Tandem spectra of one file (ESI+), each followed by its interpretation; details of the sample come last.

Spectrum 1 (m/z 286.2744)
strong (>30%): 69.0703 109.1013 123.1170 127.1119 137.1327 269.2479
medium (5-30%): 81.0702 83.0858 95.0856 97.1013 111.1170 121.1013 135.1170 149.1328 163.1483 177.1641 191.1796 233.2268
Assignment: C17H36NO2+; most likely C17H32O2 as [M+NH4]+. No structure assigned. Elutes at 5.5 min.
Fragment ions: 269.2479: C17H33O2+ (NH3 lost); 233.2268: C17H29+ (2 H2O + NH3 lost); 191.1796: C14H23+ (C3H13NO2 lost); 149.1328: C11H17+; 137.1327: C10H17+; 135.1170: C10H15+; 127.1119: C8H15O+; 123.1170: C9H15+; 121.1013: C9H13+; 111.1170: C8H15+; 109.1013: C8H13+; 97.1013: C7H13+; 95.0856: C7H11+; 83.0858: C6H11+; 81.0702: C6H9+; 69.0703: C5H9+

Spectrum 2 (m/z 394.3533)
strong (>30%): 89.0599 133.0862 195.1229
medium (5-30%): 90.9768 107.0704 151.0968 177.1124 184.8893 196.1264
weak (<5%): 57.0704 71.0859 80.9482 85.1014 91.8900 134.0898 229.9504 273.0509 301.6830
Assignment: C21H48NO5+; most likely C21H44O5 as [M+NH4]+. No structure assigned. Likely class: Organooxygen compounds. Elutes at 6.7 min.
Fragment ions: 195.1229: C8H19O5+; 151.0968: C6H15O4+; 107.0704: C4H11O3+; 57.0704: C4H9+
Possible structures for C21H44O5 [M+NH4]+ (probability): 2-[2-[2-(2-tridecoxyethoxy)ethoxy]ethoxy]ethanol, CCCCCCCCCCCCCOCCOCCOCCOCCO 13%; 2-[2-[2-(2-tridecan-7-yloxyethoxy)ethoxy]ethoxy]ethanol, CCCCCCC(CCCCCC)OCCOCCOCCOCCO 6%; CCCCCCCCCCCC(C)OCCOCCOCCOCCO (in silico) 4%; none of these 77%

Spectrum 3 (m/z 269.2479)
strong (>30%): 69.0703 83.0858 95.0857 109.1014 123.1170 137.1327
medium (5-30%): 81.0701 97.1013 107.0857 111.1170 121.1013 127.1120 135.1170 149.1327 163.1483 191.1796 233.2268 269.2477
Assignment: Ion formula C17H33O2+; adduct and structure open. Elutes at 5.5 min.
Fragment ions: 269.2477: precursor; 233.2268: C17H29+ (2 H2O lost); 191.1796: C14H23+ (C3H10O2 lost); 137.1327: C10H17+; 135.1170: C10H15+; 127.1120: C8H15O+; 123.1170: C9H15+; 121.1013: C9H13+; 111.1170: C8H15+; 109.1014: C8H13+; 107.0857: C8H11+; 97.1013: C7H13+; 95.0857: C7H11+; 83.0858: C6H11+; 81.0701: C6H9+; 69.0703: C5H9+

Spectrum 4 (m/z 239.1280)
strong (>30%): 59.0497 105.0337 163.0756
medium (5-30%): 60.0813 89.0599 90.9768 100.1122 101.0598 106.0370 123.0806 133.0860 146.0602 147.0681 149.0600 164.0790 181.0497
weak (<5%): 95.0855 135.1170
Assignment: C13H19O4+; most likely C13H18O4 as [M+H]+. No structure assigned. Elutes at 5.8 min.
Fragment ions: 181.0497: C9H9O4+ (C4H10 lost); 163.0756: C10H11O2+ (C3H8O2 lost); 149.0600: C9H9O2+ (C4H10O2 lost); 135.1170: C10H15+; 133.0860: C6H13O3+; 123.0806: C8H11O+; 105.0337: C7H5O+; 101.0598: C5H9O2+; 95.0855: C7H11+; 89.0599: C4H9O2+; 59.0497: C3H7O+

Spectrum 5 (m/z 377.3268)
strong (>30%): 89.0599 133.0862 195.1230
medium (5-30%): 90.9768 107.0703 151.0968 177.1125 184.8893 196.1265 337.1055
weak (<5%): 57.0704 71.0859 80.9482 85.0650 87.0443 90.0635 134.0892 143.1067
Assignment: C21H45O5+; most likely C21H44O5 as [M+H]+. No structure assigned. Likely class: Organooxygen compounds. Elutes at 6.2 min.
Fragment ions: 195.1230: C8H19O5+; 151.0968: C6H15O4+; 143.1067: C8H15O2+; 107.0703: C4H11O3+; 87.0443: C4H7O2+; 57.0704: C4H9+
Possible structures for C21H44O5 [M+H]+ (probability): 2-[2-[2-(2-tridecoxyethoxy)ethoxy]ethoxy]ethanol, CCCCCCCCCCCCCOCCOCCOCCOCCO 46%; 2-[2-[2-[2-(11-methyldodecoxy)ethoxy]ethoxy]ethoxy]ethanol, CC(C)CCCCCCCCCCOCCOCCOCCOCCO 3%; none of these 51%

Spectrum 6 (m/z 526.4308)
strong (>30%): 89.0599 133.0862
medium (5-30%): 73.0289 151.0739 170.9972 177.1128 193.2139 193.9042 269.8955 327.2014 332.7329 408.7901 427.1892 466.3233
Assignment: C27H60NO8+; most likely C27H56O8 as [M+NH4]+. No structure assigned. Likely class: Organooxygen compounds. Elutes at 7.0 min.
Fragment ions: 327.2014: C14H31O8+; 73.0289: C3H5O2+
Possible structures for C27H56O8 [M+NH4]+ (probability): CCCCCCCCCCCCCOCCOCCOCCOCCOCCOCCOCCO 19%; CCCCCCCCCCCC(C)OCCOCCOCCOCCOCCOCCOCCO (in silico) 10%; none of these 71%

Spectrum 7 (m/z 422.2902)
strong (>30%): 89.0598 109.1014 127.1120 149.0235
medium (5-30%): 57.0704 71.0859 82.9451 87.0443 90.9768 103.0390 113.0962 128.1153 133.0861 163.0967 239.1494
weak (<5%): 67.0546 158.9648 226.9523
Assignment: Ion formula C24H40NO5+; adduct and structure open. Elutes at 6.4 min.
Fragment ions: 163.0967: C7H15O4+; 149.0235: C8H5O3+; 127.1120: C8H15O+; 113.0962: C7H13O+; 109.1014: C8H13+; 103.0390: C4H7O3+; 87.0443: C4H7O2+; 71.0859: C5H11+; 67.0546: C5H7+; 57.0704: C4H9+
Possible structures for C24H36O5 [M+NH4]+ (probability): CCCCC(CC)COC(=O)c1ccccc1C(=O)OCC(CC)CCC(C)=O (in silico) 11%; none of these 89%

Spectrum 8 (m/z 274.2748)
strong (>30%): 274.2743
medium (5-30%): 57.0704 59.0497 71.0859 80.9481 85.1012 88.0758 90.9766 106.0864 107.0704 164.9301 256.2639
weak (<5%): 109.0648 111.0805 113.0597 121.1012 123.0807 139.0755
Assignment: Ion formula C16H36NO2+; adduct and structure open. Elutes at 6.1 min.
Fragment ions: 274.2743: precursor; 256.2639: C16H34NO+ (H2O lost); 121.1012: C9H13+; 111.0805: C7H11O+; 85.1012: C6H13+; 71.0859: C5H11+; 59.0497: C3H7O+; 57.0704: C4H9+

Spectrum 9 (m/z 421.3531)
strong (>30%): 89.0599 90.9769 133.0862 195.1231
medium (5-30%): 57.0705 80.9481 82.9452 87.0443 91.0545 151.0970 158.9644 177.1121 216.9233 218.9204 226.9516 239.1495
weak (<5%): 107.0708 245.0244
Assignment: C23H49O6+; most likely C23H48O6 as [M+H]+. No structure assigned. Likely class: Organooxygen compounds. Elutes at 6.2 min.
Fragment ions: 239.1495: C10H23O6+; 195.1231: C8H19O5+; 151.0970: C6H15O4+; 107.0708: C4H11O3+; 91.0545: C7H7+; 87.0443: C4H7O2+; 57.0705: C4H9+
Possible structures for C23H48O6 [M+H]+ (probability): 2-[2-[2-[2-(2-tridecoxyethoxy)ethoxy]ethoxy]ethoxy]ethanol, CCCCCCCCCCCCCOCCOCCOCCOCCOCCO 30%; none of these 70%

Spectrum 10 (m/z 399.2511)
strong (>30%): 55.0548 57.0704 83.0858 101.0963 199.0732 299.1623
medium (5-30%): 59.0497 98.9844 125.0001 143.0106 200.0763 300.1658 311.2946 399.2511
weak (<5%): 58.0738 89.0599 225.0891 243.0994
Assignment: Tri(butoxyethyl)phosphate, CCCCOCCOP(=O)(OCCOCCCC)OCCOCCCC; C18H39O7P, [M+H]+. No standard was run. Likely class: Organic phosphoric acids and derivatives. Elutes at 5.5 min.
Fragment ions: 399.2511: precursor; 299.1623: C12H28O6P+ (*OP(=O)(OCCOCCCC)OCCOCCCC); 199.0732: C6H16O5P+; 143.0106: C2H8O5P+; 125.0001: C2H6O4P+; 101.0963: C6H13O+ (*CCOCCCC); 98.9844: H4O4P+; 83.0858: C6H11+; 59.0497: C3H7O+; 57.0704: C4H9+ (*CCCC); 55.0548: C4H7+
Possible structures for C18H39O7P [M+H]+ (probability): Tri(butoxyethyl)phosphate, CCCCOCCOP(=O)(OCCOCCCC)OCCOCCCC 96%; none of these 4%

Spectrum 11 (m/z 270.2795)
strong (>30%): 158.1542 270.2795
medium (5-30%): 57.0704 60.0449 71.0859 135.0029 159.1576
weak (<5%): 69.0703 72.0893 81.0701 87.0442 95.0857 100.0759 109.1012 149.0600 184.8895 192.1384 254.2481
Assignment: C17H36NO+; most likely C17H35NO as [M+H]+. No structure assigned. Elutes at 6.5 min.
Fragment ions: 270.2795: precursor; 158.1542: C9H20NO+; 71.0859: C5H11+; 60.0449: C2H6NO+; 57.0704: C4H9+
Possible structures for C17H35NO [M+H]+ (probability): N,N-bis(2-ethylhexyl)formamide, CCCCC(CC)CN(C=O)CC(CC)CCCC 28%; N,N-dioctylformamide, CCCCCCCCN(C=O)CCCCCCCC 6%; N-octylnonanamide, CCCCCCCCNC(=O)CCCCCCCC 4%; none of these 62%

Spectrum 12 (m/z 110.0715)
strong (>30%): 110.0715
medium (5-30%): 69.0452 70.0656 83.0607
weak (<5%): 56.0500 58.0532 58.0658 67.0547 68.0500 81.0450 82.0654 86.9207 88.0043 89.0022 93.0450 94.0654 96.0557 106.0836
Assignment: Ion formula C5H8N3+; adduct and structure open. May be an in-source fragment. Elutes at 7.0 min.
Fragment ions: 110.0715: precursor; 96.0557: C4H6N3+ (CH2 lost); 93.0450: C5H5N2+ (NH3 lost); 83.0607: C4H7N2+ (HCN lost); 81.0450: C4H5N2+ (CH3N lost); 70.0656: C4H8N+ (CN2 lost); 69.0452: C3H5N2+ (C2H3N lost); 68.0500: C4H6N+ (CH2N2 lost); 56.0500: C3H6N+ (C2H2N2 lost)

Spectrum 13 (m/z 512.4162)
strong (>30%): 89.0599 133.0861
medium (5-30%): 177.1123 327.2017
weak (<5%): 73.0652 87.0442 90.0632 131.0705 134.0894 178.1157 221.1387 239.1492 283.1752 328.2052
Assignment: C26H58NO8+; most likely C26H54O8 as [M+NH4]+. No structure assigned. Likely class: Organooxygen compounds. Elutes at 5.8 min.
Fragment ions: 327.2017: C14H31O8+; 177.1123: C8H17O4+; 133.0861: C6H13O3+; 89.0599: C4H9O2+
Possible structures for C26H54O8 [M+NH4]+ (probability): Dodecylheptaglycol, CCCCCCCCCCCCOCCOCCOCCOCCOCCOCCOCCO 30%; CCCCCCCCCCC(C)OCCOCCOCCOCCOCCOCCOCCO (in silico) 5%; none of these 65%

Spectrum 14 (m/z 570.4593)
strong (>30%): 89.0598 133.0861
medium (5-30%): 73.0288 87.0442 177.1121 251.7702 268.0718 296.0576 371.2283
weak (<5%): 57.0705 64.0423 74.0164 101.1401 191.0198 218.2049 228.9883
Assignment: C29H64NO9+; most likely C29H60O9 as [M+NH4]+. No structure assigned. Likely class: Organooxygen compounds. Elutes at 6.0 min.
Fragment ions: 371.2283: C16H35O9+; 177.1121: C8H17O4+; 133.0861: C6H13O3+; 89.0598: C4H9O2+; 87.0442: C4H7O2+; 73.0288: C3H5O2+; 57.0705: C4H9+
Possible structures for C29H60O9 [M+NH4]+ (probability): CCCCCCCCCCCC(C)OCCOCCOCCOCCOCCOCCOCCOCCO 26%; CCCCCCCCCCCCCOCCOCCOCCOCCOCCOCCOCCOCCO 14%; CCCCCCCCCCC(CC)OCCOCCOCCOCCOCCOCCOCCOCCO (in silico) 4%; CCCCCCC(CCCCCC)OCCOCCOCCOCCOCCOCCOCCOCCO (in silico) 3%; none of these 53%

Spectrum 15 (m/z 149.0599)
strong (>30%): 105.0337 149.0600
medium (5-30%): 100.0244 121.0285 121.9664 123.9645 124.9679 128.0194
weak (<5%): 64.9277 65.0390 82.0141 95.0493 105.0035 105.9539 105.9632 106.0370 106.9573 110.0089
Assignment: C9H9O2+; most likely C9H8O2 as [M+H]+. No structure assigned. Elutes at 5.6 min.
Fragment ions: 149.0600: precursor; 121.0285: C7H5O2+ (C2H4 lost); 105.0337: C7H5O+ (C2H4O lost)
Possible structures for C9H8O2 [M+H]+ (probability): Vinyl benzoate, C=COC(=O)c1ccccc1 46%; none of these 54%

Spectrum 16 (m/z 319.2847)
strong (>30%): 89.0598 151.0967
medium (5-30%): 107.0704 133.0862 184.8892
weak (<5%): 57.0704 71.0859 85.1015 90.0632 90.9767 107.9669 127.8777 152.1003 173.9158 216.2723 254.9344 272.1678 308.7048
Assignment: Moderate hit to Triethylene Glycol Monododecyl Ether, CCCCCCCCCCCCOCCOCCOCCO; C18H38O4 as [M+H]+. The formula is firmer than the structure. Chain, branch and double-bond positions are not determined. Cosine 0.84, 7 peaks. Elutes at 5.9 min.
Fragment ions: 151.0967: C6H15O4+; 107.0704: C4H11O3+; 85.1015: C6H13+; 71.0859: C5H11+; 57.0704: C4H9+

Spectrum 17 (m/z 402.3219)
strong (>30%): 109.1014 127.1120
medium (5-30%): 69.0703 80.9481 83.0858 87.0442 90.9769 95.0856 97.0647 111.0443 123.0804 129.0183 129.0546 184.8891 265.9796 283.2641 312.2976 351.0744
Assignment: Ion formula C22H44NO5+; adduct and structure open. Elutes at 6.3 min.
Fragment ions: 283.2641: C18H35O2+; 129.0546: C6H9O3+; 129.0183: C5H5O4+; 127.1120: C8H15O+; 123.0804: C8H11O+; 111.0443: C6H7O2+; 109.1014: C8H13+; 97.0647: C6H9O+; 95.0856: C7H11+; 87.0442: C4H7O2+; 83.0858: C6H11+; 69.0703: C5H9+

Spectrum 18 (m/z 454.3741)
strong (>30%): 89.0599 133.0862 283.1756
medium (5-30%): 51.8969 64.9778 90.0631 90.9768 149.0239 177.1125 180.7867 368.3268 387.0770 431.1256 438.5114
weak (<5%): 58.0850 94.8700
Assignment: C23H52NO7+; most likely C23H48O7 as [M+NH4]+. No structure assigned. Likely class: Organooxygen compounds. Elutes at 5.5 min.
Fragment ions: 283.1756: C12H27O7+; 177.1125: C8H17O4+; 133.0862: C6H13O3+; 89.0599: C4H9O2+
Possible structures for C23H48O7 [M+NH4]+ (probability): CCCCCCCCCCCOCCOCCOCCOCCOCCOCCO 13%; CCCCCCCCCC(C)OCCOCCOCCOCCOCCOCCO (in silico) 11%; CCCCCCC(CCCC)OCCOCCOCCOCCOCCOCCO 3%; CCCCCCCCC(CC)OCCOCCOCCOCCOCCOCCO (in silico) 3%; none of these 70%

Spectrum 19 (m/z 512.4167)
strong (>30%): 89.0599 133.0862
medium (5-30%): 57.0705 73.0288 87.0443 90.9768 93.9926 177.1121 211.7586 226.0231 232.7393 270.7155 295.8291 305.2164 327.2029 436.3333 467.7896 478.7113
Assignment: C26H58NO8+; most likely C26H54O8 as [M+NH4]+. No structure assigned. Likely class: Organooxygen compounds. Elutes at 6.4 min.
Fragment ions: 327.2029: C14H31O8+; 177.1121: C8H17O4+; 133.0862: C6H13O3+; 89.0599: C4H9O2+; 87.0443: C4H7O2+; 73.0288: C3H5O2+; 57.0705: C4H9+
Possible structures for C26H54O8 [M+NH4]+ (probability): Dodecylheptaglycol, CCCCCCCCCCCCOCCOCCOCCOCCOCCOCCOCCO 30%; CCCCCCCCCCC(C)OCCOCCOCCOCCOCCOCCOCCO (in silico) 5%; none of these 65%

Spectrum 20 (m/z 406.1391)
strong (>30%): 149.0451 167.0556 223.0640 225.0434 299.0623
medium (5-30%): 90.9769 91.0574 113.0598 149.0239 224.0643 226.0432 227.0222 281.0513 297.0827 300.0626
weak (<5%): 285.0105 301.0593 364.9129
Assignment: No confident match or formula. Elutes at 5.6 min.

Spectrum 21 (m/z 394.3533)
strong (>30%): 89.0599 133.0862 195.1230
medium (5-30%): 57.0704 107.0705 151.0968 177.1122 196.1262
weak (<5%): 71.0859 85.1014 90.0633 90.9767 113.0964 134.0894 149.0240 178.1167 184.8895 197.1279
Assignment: C21H48NO5+; most likely C21H44O5 as [M+NH4]+. No structure assigned. Likely class: Organooxygen compounds. Elutes at 6.3 min.
Fragment ions: 195.1230: C8H19O5+; 151.0968: C6H15O4+; 107.0705: C4H11O3+; 57.0704: C4H9+
Possible structures for C21H44O5 [M+NH4]+ (probability): 2-[2-[2-(2-tridecoxyethoxy)ethoxy]ethoxy]ethanol, CCCCCCCCCCCCCOCCOCCOCCOCCO 13%; 2-[2-[2-(2-tridecan-7-yloxyethoxy)ethoxy]ethoxy]ethanol, CCCCCCC(CCCCCC)OCCOCCOCCOCCO 6%; CCCCCCCCCCCC(C)OCCOCCOCCOCCO (in silico) 4%; none of these 77%

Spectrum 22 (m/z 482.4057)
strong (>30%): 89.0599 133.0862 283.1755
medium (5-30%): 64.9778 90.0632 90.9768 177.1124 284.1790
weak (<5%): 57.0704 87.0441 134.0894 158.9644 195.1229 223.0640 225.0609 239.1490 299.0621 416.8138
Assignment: C25H56NO7+; most likely C25H52O7 as [M+NH4]+. No structure assigned. Likely class: Organooxygen compounds. Elutes at 6.3 min.
Fragment ions: 283.1755: C12H27O7+; 195.1229: C8H19O5+; 57.0704: C4H9+
Possible structures for C25H52O7 [M+NH4]+ (probability): CCCCCCCCCCCCCOCCOCCOCCOCCOCCOCCO 28%; CCCCCCCCCCCC(C)OCCOCCOCCOCCOCCOCCO (in silico) 6%; none of these 66%

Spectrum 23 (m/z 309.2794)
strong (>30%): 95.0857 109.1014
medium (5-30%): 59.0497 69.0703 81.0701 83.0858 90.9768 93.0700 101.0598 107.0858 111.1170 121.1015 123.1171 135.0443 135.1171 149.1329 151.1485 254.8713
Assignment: Ion formula C20H37O2+; adduct and structure open. Elutes at 5.4 min.
Fragment ions: 151.1485: C11H19+; 149.1329: C11H17+; 135.1171: C10H15+; 123.1171: C9H15+; 121.1015: C9H13+; 111.1170: C8H15+; 109.1014: C8H13+; 107.0858: C8H11+; 101.0598: C5H9O2+; 95.0857: C7H11+; 93.0700: C7H9+; 83.0858: C6H11+; 81.0701: C6H9+; 69.0703: C5H9+; 59.0497: C3H7O+

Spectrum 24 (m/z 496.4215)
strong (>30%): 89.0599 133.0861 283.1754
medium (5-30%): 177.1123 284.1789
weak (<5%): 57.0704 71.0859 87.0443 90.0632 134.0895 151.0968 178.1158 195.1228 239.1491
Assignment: C26H58NO7+; most likely C26H54O7 as [M+NH4]+. No structure assigned. Likely class: Organooxygen compounds. Elutes at 6.4 min.
Fragment ions: 283.1754: C12H27O7+
Possible structures for C26H54O7 [M+NH4]+ (probability): 3,6,9,12,15,18-Hexaoxadotriacontan-1-ol, CCCCCCCCCCCCCCOCCOCCOCCOCCOCCOCCO 30%; CCCCCCCCCCCCC(C)OCCOCCOCCOCCOCCOCCO (in silico) 7%; none of these 63%

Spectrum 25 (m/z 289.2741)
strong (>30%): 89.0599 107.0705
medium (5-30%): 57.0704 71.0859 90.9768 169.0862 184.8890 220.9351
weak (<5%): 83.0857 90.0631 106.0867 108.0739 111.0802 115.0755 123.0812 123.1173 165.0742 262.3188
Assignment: C17H37O3+; most likely C17H36O3 as [M+H]+. No structure assigned. Elutes at 6.2 min.
Fragment ions: 107.0705: C4H11O3+; 71.0859: C5H11+; 57.0704: C4H9+
Possible structures for C17H36O3 [M+H]+ (probability): 2-(2-tridecoxyethoxy)ethanol, CCCCCCCCCCCCCOCCOCCO 41%; 2-[2-(11-methyldodecoxy)ethoxy]ethanol, CC(C)CCCCCCCCCCOCCOCCO 4%; none of these 55%

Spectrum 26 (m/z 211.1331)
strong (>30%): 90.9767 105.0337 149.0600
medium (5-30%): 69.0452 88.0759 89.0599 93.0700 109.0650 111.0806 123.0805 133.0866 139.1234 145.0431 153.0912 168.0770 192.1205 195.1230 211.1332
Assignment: Ion formula C12H19O3+; adduct and structure open. Elutes at 6.9 min.
Fragment ions: 211.1332: precursor; 153.0912: C9H13O2+ (C3H6O lost); 149.0600: C9H9O2+ (C3H10O lost); 123.0805: C8H11O+ (C4H8O2 lost); 111.0806: C7H11O+; 109.0650: C7H9O+; 105.0337: C7H5O+; 93.0700: C7H9+
Possible structures for C12H18O3 [M+H]+ (probability): C=CCC1C=CC2OC(C)(C)OCC2O1 10%; Hexamethylcyclohexane-1,3,5-trione, CC1(C)C(=O)C(C)(C)C(=O)C(C)(C)C1=O 5%; none of these 85%

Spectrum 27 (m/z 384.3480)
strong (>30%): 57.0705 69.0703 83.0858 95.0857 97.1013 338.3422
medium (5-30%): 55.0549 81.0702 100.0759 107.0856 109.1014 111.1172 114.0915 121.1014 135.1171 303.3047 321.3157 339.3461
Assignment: C23H46NO3+; most likely C23H45NO3 as [M+H]+. No structure assigned. Elutes at 6.8 min.
Fragment ions: 338.3422: C22H44NO+ (CH2O2 lost); 321.3157: C22H41O+ (CH5NO2 lost); 303.3047: C22H39+ (CH7NO3 lost); 135.1171: C10H15+; 121.1014: C9H13+; 114.0915: C6H12NO+; 111.1172: C8H15+; 109.1014: C8H13+; 107.0856: C8H11+; 100.0759: C5H10NO+; 97.1013: C7H13+; 95.0857: C7H11+; 83.0858: C6H11+; 81.0702: C6H9+; 69.0703: C5H9+; 57.0705: C4H9+; 55.0549: C4H7+

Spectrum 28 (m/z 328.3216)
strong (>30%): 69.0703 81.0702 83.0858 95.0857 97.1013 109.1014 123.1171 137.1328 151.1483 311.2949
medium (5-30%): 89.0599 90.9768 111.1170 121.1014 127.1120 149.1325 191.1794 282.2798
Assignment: C20H42NO2+; most likely C20H38O2 as [M+NH4]+. No structure assigned. Elutes at 6.3 min.
Fragment ions: 311.2949: C20H39O2+ (NH3 lost); 282.2798: C18H36NO+ (C2H6O lost); 151.1483: C11H19+; 149.1325: C11H17+; 137.1328: C10H17+; 127.1120: C8H15O+; 123.1171: C9H15+; 121.1014: C9H13+; 111.1170: C8H15+; 109.1014: C8H13+; 97.1013: C7H13+; 95.0857: C7H11+; 83.0858: C6H11+; 81.0702: C6H9+; 69.0703: C5H9+

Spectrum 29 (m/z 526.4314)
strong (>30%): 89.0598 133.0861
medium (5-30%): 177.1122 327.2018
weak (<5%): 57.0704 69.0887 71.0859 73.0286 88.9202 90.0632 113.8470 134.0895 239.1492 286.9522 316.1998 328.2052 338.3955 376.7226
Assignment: C27H60NO8+; most likely C27H56O8 as [M+NH4]+. No structure assigned. Likely class: Organooxygen compounds. Elutes at 6.1 min.
Fragment ions: 327.2018: C14H31O8+
Possible structures for C27H56O8 [M+NH4]+ (probability): CCCCCCCCCCCCCOCCOCCOCCOCCOCCOCCOCCO 19%; CCCCCCCCCCCC(C)OCCOCCOCCOCCOCCOCCOCCO (in silico) 10%; none of these 71%

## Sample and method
Acquired on: Q Exactive
Run details: method: C18 positive mode DDA Q Exactive; run type: blank
Title: Maternal Infant Mouse Antibiotics
Accession: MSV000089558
